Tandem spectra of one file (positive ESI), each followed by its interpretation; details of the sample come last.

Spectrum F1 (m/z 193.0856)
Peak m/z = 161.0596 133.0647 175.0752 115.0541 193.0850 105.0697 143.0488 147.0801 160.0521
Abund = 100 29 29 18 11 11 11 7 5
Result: Composition C11H13O3+; not identified further. Likely class: Cinnamic acids and derivatives. It comes off at 179 s.
Fragment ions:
  m/z 105.0697 C8H9+
  m/z 115.0541 C9H7+
  m/z 133.0647 C9H9O+
  m/z 143.0488 C10H7O+
  m/z 147.0801 C10H11O+
  m/z 161.0596 C10H9O2+
  m/z 175.0752 C11H11O2+
  m/z 193.0850 precursor

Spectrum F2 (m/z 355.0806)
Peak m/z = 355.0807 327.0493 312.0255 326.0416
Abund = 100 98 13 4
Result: C19H15O7+; most likely C19H14O7 as [M+H]+. No structure assigned. It comes off at 180 s.
Fragment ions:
  m/z 327.0493 C17H11O7+
  m/z 355.0807 precursor

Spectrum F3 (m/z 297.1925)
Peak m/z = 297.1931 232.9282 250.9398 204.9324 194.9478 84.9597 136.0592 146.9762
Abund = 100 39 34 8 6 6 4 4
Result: No annotation. It comes off at 194 s.

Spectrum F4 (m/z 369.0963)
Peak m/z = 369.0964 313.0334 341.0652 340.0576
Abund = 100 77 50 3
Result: Composition C20H17O7+; not identified further. It comes off at 197 s.
Fragment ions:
  m/z 313.0334 C16H9O7+
  m/z 341.0652 C18H13O7+
  m/z 369.0964 precursor

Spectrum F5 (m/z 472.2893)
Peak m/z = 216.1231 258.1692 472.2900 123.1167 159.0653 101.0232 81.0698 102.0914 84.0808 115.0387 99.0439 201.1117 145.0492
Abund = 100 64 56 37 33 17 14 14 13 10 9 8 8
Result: The ion is best explained as C24H42NO8+. It comes off at 202 s.
Fragment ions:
  m/z 81.0698 C6H9+
  m/z 99.0439 C5H7O2+
  m/z 101.0232 C4H5O3+
  m/z 115.0387 C5H7O3+
  m/z 123.1167 C9H15+
  m/z 145.0492 C6H9O4+
  m/z 159.0653 C7H11O4+
  m/z 201.1117 C10H17O4+
  m/z 216.1231 C10H18NO4+
  m/z 258.1692 C13H24NO4+
  m/z 472.2900 precursor

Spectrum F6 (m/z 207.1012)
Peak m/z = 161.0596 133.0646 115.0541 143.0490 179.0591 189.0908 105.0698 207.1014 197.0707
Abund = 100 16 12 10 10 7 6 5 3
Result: Composition C12H15O3+; not identified further. It comes off at 205 s.
Fragment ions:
  m/z 105.0698 C8H9+
  m/z 115.0541 C9H7+
  m/z 133.0646 C9H9O+
  m/z 143.0490 C10H7O+
  m/z 161.0596 C10H9O2+
  m/z 189.0908 C12H13O2+
  m/z 207.1014 precursor

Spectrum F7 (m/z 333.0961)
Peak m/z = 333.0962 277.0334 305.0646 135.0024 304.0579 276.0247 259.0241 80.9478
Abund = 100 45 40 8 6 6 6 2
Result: Ion formula probably C17H17O7+. It comes off at 223 s.
Fragment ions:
  m/z 259.0241 C13H7O6+
  m/z 277.0334 C13H9O7+
  m/z 304.0579 C15H12O7+•
  m/z 305.0646 C15H13O7+
  m/z 333.0962 precursor

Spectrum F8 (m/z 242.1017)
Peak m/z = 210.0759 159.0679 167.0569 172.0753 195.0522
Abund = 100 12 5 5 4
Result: C11H16NO5+; most likely C11H15NO5 as [M+H]+. No structure assigned. Likely class: Benzene and substituted derivatives. It comes off at 225 s.
Chance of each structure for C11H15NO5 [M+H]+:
  Methyl 2-amino-3,4,5-trimethoxybenzoate, COC(=O)c1cc(OC)c(OC)c(OC)c1N 0.48
  methyl 6-amino-2,3,4-trimethoxybenzoate, COC(=O)c1c(N)cc(OC)c(OC)c1OC 0.04
  other 0.48
Fragment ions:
  m/z 159.0679 C10H9NO+•
  m/z 210.0759 C10H12NO4+

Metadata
Organism: Homo sapiens
Acquired on: Q Exactive
Material: tooth powder
Extract: methanol-water (1:1)
Method: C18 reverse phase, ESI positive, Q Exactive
Clinical group: no disease reported
Data set: phase2 1000 teeth
